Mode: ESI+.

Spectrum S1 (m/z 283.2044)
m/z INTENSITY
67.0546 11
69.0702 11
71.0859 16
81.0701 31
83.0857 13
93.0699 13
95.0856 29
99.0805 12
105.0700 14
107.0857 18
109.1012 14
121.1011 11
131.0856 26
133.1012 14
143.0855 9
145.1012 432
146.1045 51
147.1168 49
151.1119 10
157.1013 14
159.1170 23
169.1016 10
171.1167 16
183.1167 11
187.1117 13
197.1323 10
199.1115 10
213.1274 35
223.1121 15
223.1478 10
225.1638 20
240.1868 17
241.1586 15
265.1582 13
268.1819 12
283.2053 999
Composition C20H27O+; not identified further. Confidence 1.00. Elutes at 5.1 min.
Annotated peaks: 283.2053 C20H27O+ precursor; 225.1638 C17H21+; 213.1274 C15H17O+; 159.1170 C12H15+; 147.1168 C11H15+; 145.1012 C11H13+; 131.0856 C10H11+; 107.0857 C8H11+; 95.0856 C7H11+; 81.0701 C6H9+
Chance of each structure for C20H28O2 [M+H-H2O]+: CC(C)(O)c1ccc2c(c1)CCC1C(C)(C=O)CCCC21C: 0.13; dehydroabietic acid, CC(C)c1ccc2c(c1)CCC1C(C)(C(=O)O)CCCC21C: 0.07; CC(C)(O)c1ccc2c(c1)CCC1C(C)(C)C(=O)CCC21C: 0.03; none of these: 0.77

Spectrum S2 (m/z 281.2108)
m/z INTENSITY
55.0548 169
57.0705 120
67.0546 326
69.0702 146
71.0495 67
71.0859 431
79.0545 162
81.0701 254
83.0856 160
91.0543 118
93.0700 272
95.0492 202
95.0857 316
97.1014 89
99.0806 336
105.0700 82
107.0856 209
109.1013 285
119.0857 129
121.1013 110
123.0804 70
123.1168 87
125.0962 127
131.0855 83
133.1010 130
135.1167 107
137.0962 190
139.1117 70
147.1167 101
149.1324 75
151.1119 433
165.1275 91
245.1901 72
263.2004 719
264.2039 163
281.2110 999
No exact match. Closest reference: FA 18:3;O2 ([M+H-H2O]+ 293.2111), shifted by -12.0000 (-C). Ion formula C17H29O3+. The link is tentative. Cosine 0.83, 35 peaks. Elutes at 4.9 min.
Annotated peaks: 281.2110 C17H29O3+ precursor; 263.2004 C17H27O2+; 165.1275 C11H17O+; 151.1119 C10H15O+; 147.1167 C11H15+; 139.1117 C9H15O+; 137.0962 C9H13O+; 135.1167 C10H15+; 133.1010 C10H13+; 131.0855 C10H11+; 125.0962 C8H13O+; 123.1168 C9H15+; 123.0804 C8H11O+; 121.1013 C9H13+; 119.0857 C9H11+; 109.1013 C8H13+; 107.0856 C8H11+; 105.0700 C8H9+; 99.0806 C6H11O+; 97.1014 C7H13+; 95.0857 C7H11+; 95.0492 C6H7O+; 93.0700 C7H9+; 91.0543 C7H7+; 83.0856 C6H11+; 81.0701 C6H9+; 79.0545 C6H7+; 71.0859 C5H11+; 71.0495 C4H7O+; 69.0702 C5H9+; 67.0546 C5H7+; 57.0705 C4H9+; 55.0548 C4H7+

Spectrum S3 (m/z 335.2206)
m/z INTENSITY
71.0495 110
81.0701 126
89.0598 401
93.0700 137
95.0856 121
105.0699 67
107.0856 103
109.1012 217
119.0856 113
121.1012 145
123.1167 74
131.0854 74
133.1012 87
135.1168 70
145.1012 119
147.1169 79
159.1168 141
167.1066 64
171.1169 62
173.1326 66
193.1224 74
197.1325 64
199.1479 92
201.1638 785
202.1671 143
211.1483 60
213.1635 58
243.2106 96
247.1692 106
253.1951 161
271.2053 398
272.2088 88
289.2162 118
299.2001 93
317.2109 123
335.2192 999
C20H30O4, [M+H]+: 7-hydroxy-1,4a-dimethyl-9-oxo-7-propan-2-yl-2,3,4,4b,5,6,10,10a-octahydrophenanthrene-1-carboxylic acid or an isomer (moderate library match). CC(C)C1(O)C=C2C(=O)CC3C(C)(C(=O)O)CCCC3(C)C2CC1. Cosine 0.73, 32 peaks. Elutes at 5.1 min.
Annotated peaks: 335.2192 C20H31O4+ precursor; 317.2109 C20H29O3+; 299.2001 C20H27O2+; 271.2053 C19H27O+; 253.1951 C19H25+; 201.1638 C15H21+; 199.1479 C15H19+; 173.1326 C13H17+; 171.1169 C13H15+; 167.1066 C10H15O2+; 159.1168 C12H15+; 147.1169 C11H15+; 145.1012 C11H13+; 133.1012 C10H13+; 131.0854 C10H11+; 123.1167 C9H15+; 121.1012 C9H13+; 119.0856 C9H11+; 109.1012 C8H13+; 107.0856 C8H11+; 105.0699 C8H9+; 95.0856 C7H11+; 93.0700 C7H9+; 81.0701 C6H9+; 71.0495 C4H7O+

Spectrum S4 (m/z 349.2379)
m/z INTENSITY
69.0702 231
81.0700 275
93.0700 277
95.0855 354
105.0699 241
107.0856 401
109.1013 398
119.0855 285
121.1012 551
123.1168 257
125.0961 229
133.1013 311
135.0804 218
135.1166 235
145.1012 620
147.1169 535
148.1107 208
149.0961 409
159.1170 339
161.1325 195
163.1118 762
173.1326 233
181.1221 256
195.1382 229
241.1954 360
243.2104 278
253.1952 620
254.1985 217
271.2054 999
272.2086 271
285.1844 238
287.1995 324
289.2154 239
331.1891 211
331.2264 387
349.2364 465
Composition C21H33O4+; not identified further. Confidence 1.00. Elutes at 5.1 min.
Annotated peaks: 349.2364 C21H33O4+ precursor; 331.2264 C21H31O3+; 289.2154 C19H29O2+; 287.1995 C19H27O2+; 285.1844 C19H25O2+; 271.2054 C19H27O+; 253.1952 C19H25+; 243.2104 C18H27+; 241.1954 C18H25+; 195.1382 C12H19O2+; 181.1221 C11H17O2+; 173.1326 C13H17+; 163.1118 C11H15O+; 161.1325 C12H17+; 159.1170 C12H15+; 149.0961 C10H13O+; 147.1169 C11H15+; 145.1012 C11H13+; 135.1166 C10H15+; 135.0804 C9H11O+; 133.1013 C10H13+; 125.0961 C8H13O+; 123.1168 C9H15+; 121.1012 C9H13+; 119.0855 C9H11+; 109.1013 C8H13+; 107.0856 C8H11+; 105.0699 C8H9+; 95.0855 C7H11+; 93.0700 C7H9+; 81.0700 C6H9+; 69.0702 C5H9+

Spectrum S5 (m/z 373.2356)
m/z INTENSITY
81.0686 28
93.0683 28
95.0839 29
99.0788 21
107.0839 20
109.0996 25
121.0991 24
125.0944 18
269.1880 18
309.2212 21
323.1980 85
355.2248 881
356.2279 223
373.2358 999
Likely formula C21H34O4 ([M+Na]+, ion C21H34NaO4+). Confidence 0.93. Elutes at 4.9 min.
Annotated peaks: 373.2358 C21H34NaO4+ precursor; 355.2248 C21H32NaO3+

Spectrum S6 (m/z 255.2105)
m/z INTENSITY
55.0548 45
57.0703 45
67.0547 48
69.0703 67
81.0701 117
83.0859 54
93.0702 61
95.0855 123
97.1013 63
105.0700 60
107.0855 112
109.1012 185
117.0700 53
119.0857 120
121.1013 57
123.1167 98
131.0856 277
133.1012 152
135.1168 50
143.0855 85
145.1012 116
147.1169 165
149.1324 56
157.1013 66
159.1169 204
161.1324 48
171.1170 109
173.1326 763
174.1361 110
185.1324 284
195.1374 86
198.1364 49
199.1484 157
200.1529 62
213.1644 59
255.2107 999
Composition C19H27+; not identified further. Confidence 1.00. Elutes at 4.9 min.
Annotated peaks: 255.2107 C19H27+ precursor; 213.1644 C16H21+; 199.1484 C15H19+; 185.1324 C14H17+; 173.1326 C13H17+; 171.1170 C13H15+; 161.1324 C12H17+; 159.1169 C12H15+; 157.1013 C12H13+; 149.1324 C11H17+; 147.1169 C11H15+; 145.1012 C11H13+; 143.0855 C11H11+; 135.1168 C10H15+; 133.1012 C10H13+; 131.0856 C10H11+; 123.1167 C9H15+; 121.1013 C9H13+; 119.0857 C9H11+; 117.0700 C9H9+; 109.1012 C8H13+; 107.0855 C8H11+; 105.0700 C8H9+; 97.1013 C7H13+; 95.0855 C7H11+; 93.0702 C7H9+; 83.0859 C6H11+; 81.0701 C6H9+; 69.0703 C5H9+; 67.0547 C5H7+; 57.0703 C4H9+; 55.0548 C4H7+

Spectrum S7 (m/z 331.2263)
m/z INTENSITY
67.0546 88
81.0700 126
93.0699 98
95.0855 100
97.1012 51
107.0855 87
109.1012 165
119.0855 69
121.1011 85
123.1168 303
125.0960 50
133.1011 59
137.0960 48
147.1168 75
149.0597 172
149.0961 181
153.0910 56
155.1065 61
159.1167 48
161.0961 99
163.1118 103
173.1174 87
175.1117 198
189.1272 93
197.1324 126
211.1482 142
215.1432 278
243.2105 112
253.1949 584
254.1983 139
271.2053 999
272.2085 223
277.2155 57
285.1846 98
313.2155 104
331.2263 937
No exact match. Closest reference: 7-hydroxy-1,4a-dimethyl-9-oxo-7-propan-2-yl-2,3,4,4b,5,6,10,10a-octahydrophenanthrene-1-carboxylic acid, CC(C)C1(O)C=C2C(=O)CC3C(C)(C(=O)O)CCCC3(C)C2CC1 ([M+H-H2O]+ 317.2111), shifted by +14.0157 (+CH2). That gives C21H31O3+. Reads as one more CH2 (methylated form or homolog). Treat the relationship as a lead only. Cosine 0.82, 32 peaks. Elutes at 5.0 min.
Annotated peaks: 331.2263 C21H31O3+ precursor; 313.2155 C21H29O2+; 285.1846 C19H25O2+; 271.2053 C19H27O+; 253.1949 C19H25+; 243.2105 C18H27+; 215.1432 C15H19O+; 211.1482 C16H19+; 197.1324 C15H17+; 189.1272 C13H17O+; 175.1117 C12H15O+; 163.1118 C11H15O+; 161.0961 C11H13O+; 159.1167 C12H15+; 153.0910 C9H13O2+; 149.0961 C10H13O+; 147.1168 C11H15+; 133.1011 C10H13+; 125.0960 C8H13O+; 123.1168 C9H15+; 121.1011 C9H13+; 119.0855 C9H11+; 109.1012 C8H13+; 107.0855 C8H11+; 95.0855 C7H11+; 93.0699 C7H9+; 81.0700 C6H9+

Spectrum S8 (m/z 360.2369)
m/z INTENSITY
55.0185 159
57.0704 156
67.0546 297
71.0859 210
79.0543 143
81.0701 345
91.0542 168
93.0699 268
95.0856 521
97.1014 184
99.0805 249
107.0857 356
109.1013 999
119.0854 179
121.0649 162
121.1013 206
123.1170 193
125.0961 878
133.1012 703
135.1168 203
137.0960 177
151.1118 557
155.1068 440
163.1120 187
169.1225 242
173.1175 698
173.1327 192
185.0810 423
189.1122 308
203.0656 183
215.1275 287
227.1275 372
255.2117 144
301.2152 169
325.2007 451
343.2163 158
Composition C18H34NO6+; not identified further. Confidence 0.96. Elutes at 5.0 min.
Annotated peaks: 325.2007 C18H29O5+; 227.1275 C12H19O4+; 215.1275 C11H19O4+; 189.1122 C9H17O4+; 185.0810 C9H13O4+; 173.1327 C13H17+; 173.1175 C9H17O3+; 169.1225 C10H17O2+; 163.1120 C11H15O+; 155.1068 C9H15O2+; 151.1118 C10H15O+; 137.0960 C9H13O+; 135.1168 C10H15+; 133.1012 C10H13+; 125.0961 C8H13O+; 123.1170 C9H15+; 121.1013 C9H13+; 121.0649 C8H9O+; 119.0854 C9H11+; 109.1013 C8H13+; 107.0857 C8H11+; 99.0805 C6H11O+; 97.1014 C7H13+; 95.0856 C7H11+; 93.0699 C7H9+; 91.0542 C7H7+; 81.0701 C6H9+; 79.0543 C6H7+; 71.0859 C5H11+; 67.0546 C5H7+; 57.0704 C4H9+; 55.0185 C3H3O+

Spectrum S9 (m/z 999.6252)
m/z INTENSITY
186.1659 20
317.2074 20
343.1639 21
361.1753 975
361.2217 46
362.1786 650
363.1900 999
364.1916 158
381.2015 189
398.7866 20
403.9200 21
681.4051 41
Unknown. Elutes at 5.0 min.

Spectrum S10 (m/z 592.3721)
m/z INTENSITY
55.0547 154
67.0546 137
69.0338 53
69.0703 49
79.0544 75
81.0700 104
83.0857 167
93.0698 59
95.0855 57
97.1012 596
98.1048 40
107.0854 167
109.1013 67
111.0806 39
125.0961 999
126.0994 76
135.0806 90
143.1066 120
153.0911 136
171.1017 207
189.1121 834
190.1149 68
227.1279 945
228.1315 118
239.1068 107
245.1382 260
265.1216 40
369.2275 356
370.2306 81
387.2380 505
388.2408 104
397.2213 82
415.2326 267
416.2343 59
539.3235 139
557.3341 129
Likely formula C29H50O11 ([M+NH4]+, ion C29H54NO11+). Confidence 1.00. Elutes at 4.8 min.
Annotated peaks: 557.3341 C29H49O10+; 539.3235 C29H47O9+; 415.2326 C21H35O8+; 387.2380 C20H35O7+; 369.2275 C20H33O6+; 265.1216 C18H17O2+; 245.1382 C12H21O5+; 239.1068 C16H15O2+; 227.1279 C12H19O4+; 189.1121 C9H17O4+; 171.1017 C9H15O3+; 153.0911 C9H13O2+; 143.1066 C8H15O2+; 135.0806 C9H11O+; 125.0961 C8H13O+; 109.1013 C8H13+; 107.0854 C8H11+; 97.1012 C7H13+; 95.0855 C7H11+; 93.0698 C7H9+; 83.0857 C6H11+; 81.0700 C6H9+; 79.0544 C6H7+; 69.0703 C5H9+; 69.0338 C4H5O+; 67.0546 C5H7+; 55.0547 C4H7+

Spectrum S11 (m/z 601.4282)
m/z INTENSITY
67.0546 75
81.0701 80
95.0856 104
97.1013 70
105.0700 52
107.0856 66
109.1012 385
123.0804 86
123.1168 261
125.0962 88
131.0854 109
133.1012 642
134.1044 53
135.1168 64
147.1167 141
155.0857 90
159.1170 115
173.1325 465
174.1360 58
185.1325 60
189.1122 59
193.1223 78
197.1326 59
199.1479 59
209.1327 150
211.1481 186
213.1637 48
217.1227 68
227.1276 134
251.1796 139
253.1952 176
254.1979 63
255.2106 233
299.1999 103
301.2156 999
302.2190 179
Composition C40H57O4+; not identified further. Confidence 1.00. Elutes at 5.0 min.
Annotated peaks: 301.2156 C20H29O2+; 299.1999 C20H27O2+; 255.2106 C19H27+; 253.1952 C19H25+; 251.1796 C19H23+; 227.1276 C12H19O4+; 217.1227 C14H17O2+; 213.1637 C16H21+; 211.1481 C16H19+; 209.1327 C16H17+; 199.1479 C15H19+; 197.1326 C15H17+; 193.1223 C12H17O2+; 189.1122 C9H17O4+; 185.1325 C14H17+; 173.1325 C13H17+; 159.1170 C12H15+; 155.0857 C12H11+; 147.1167 C11H15+; 135.1168 C10H15+; 133.1012 C10H13+; 131.0854 C10H11+; 125.0962 C8H13O+; 123.1168 C9H15+; 123.0804 C8H11O+; 109.1012 C8H13+; 107.0856 C8H11+; 105.0700 C8H9+; 97.1013 C7H13+; 95.0856 C7H11+; 81.0701 C6H9+; 67.0546 C5H7+

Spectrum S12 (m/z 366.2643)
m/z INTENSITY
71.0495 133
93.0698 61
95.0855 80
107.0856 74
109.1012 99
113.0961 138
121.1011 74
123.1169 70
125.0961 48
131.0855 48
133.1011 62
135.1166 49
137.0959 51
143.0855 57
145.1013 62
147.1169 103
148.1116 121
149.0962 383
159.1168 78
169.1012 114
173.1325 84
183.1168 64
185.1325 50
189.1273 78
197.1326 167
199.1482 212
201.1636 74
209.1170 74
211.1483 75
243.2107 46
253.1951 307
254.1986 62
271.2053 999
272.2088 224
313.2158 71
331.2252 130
Likely formula C21H32O4 ([M+NH4]+, ion C21H36NO4+). Confidence 0.98. Elutes at 5.2 min.
Annotated peaks: 331.2252 C21H31O3+; 313.2158 C21H29O2+; 271.2053 C19H27O+; 253.1951 C19H25+; 243.2107 C18H27+; 209.1170 C12H17O3+; 201.1636 C15H21+; 199.1482 C15H19+; 197.1326 C15H17+; 189.1273 C13H17O+; 185.1325 C14H17+; 183.1168 C14H15+; 173.1325 C13H17+; 169.1012 C13H13+; 159.1168 C12H15+; 149.0962 C10H13O+; 147.1169 C11H15+; 145.1013 C11H13+; 143.0855 C11H11+; 137.0959 C9H13O+; 135.1166 C10H15+; 133.1011 C10H13+; 131.0855 C10H11+; 125.0961 C8H13O+; 123.1169 C9H15+; 121.1011 C9H13+; 113.0961 C7H13O+; 109.1012 C8H13+; 107.0856 C8H11+; 95.0855 C7H11+; 93.0698 C7H9+; 71.0495 C4H7O+

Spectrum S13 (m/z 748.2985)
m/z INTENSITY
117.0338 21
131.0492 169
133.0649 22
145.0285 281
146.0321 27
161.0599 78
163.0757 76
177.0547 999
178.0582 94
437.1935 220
Likely formula C40H42O13 ([M+NH4]+, ion C40H46NO13+). Confidence 0.98. Elutes at 4.9 min.
Annotated peaks: 177.0547 C10H9O3+; 163.0757 C10H11O2+; 161.0599 C10H9O2+; 145.0285 C9H5O2+; 131.0492 C9H7O+
Chance of each structure for C40H42O13 [M+NH4]+: Erythro-carolignan E, COc1cc(C=CC(=O)OCCCc2ccc(OC(COC(=O)C=Cc3ccc(O)c(OC)c3)C(O)c3ccc(O)c(OC)c3)c(OC)c2)ccc1O: 0.49; COc1ccc(C(O)C(COC(=O)C=Cc2ccc(O)c(OC)c2)Oc2ccc(CCCOC(=O)C=Cc3ccc(O)c(OC)c3)cc2OC)cc1O: 0.04; none of these: 0.47

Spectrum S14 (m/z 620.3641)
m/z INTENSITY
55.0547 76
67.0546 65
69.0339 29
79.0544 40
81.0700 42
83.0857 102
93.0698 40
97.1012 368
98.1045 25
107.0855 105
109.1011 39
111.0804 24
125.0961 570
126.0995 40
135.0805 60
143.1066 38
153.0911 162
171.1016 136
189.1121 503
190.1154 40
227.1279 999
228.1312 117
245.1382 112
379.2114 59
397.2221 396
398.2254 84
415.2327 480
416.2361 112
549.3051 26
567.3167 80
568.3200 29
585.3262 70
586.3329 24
Ion formula probably C30H54NO12+. Elutes at 4.9 min.
Annotated peaks: 585.3262 C30H49O11+; 567.3167 C30H47O10+; 415.2327 C21H35O8+; 397.2221 C21H33O7+; 245.1382 C12H21O5+; 227.1279 C12H19O4+; 189.1121 C9H17O4+; 171.1016 C9H15O3+; 153.0911 C9H13O2+; 135.0805 C9H11O+; 125.0961 C8H13O+; 107.0855 C8H11+; 97.1012 C7H13+; 93.0698 C7H9+; 83.0857 C6H11+; 81.0700 C6H9+; 79.0544 C6H7+; 67.0546 C5H7+; 55.0547 C4H7+

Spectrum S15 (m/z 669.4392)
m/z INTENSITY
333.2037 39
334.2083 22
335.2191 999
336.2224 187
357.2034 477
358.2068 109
Unknown. Elutes at 4.8 min.

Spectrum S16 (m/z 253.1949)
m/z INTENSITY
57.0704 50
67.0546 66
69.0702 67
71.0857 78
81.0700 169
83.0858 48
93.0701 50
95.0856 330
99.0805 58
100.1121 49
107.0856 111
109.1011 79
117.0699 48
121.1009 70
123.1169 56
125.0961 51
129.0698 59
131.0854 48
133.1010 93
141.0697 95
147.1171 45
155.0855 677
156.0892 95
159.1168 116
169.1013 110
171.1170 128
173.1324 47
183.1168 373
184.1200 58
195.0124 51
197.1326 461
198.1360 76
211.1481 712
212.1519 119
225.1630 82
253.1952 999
Composition C19H25+; not identified further. Confidence 1.00. Elutes at 5.1 min.
Annotated peaks: 253.1952 C19H25+ precursor; 225.1630 C17H21+; 211.1481 C16H19+; 197.1326 C15H17+; 183.1168 C14H15+; 173.1324 C13H17+; 171.1170 C13H15+; 169.1013 C13H13+; 159.1168 C12H15+; 155.0855 C12H11+; 147.1171 C11H15+; 141.0697 C11H9+; 133.1010 C10H13+; 131.0854 C10H11+; 129.0698 C10H9+; 123.1169 C9H15+; 121.1009 C9H13+; 117.0699 C9H9+; 109.1011 C8H13+; 107.0856 C8H11+; 95.0856 C7H11+; 93.0701 C7H9+; 83.0858 C6H11+; 81.0700 C6H9+; 71.0857 C5H11+; 69.0702 C5H9+; 67.0546 C5H7+; 57.0704 C4H9+

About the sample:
Organism or sample type: Mus musculus
Acquired on: Q Exactive
Preparation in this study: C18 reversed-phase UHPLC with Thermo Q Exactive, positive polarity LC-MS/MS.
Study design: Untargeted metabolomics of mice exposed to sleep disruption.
Strain: C57BL/6N
Treatment: sleep disruption (group not specified)
Method: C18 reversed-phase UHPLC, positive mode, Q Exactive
Title: ONR MouseStudy
Keywords: Sleep disruption
MassIVE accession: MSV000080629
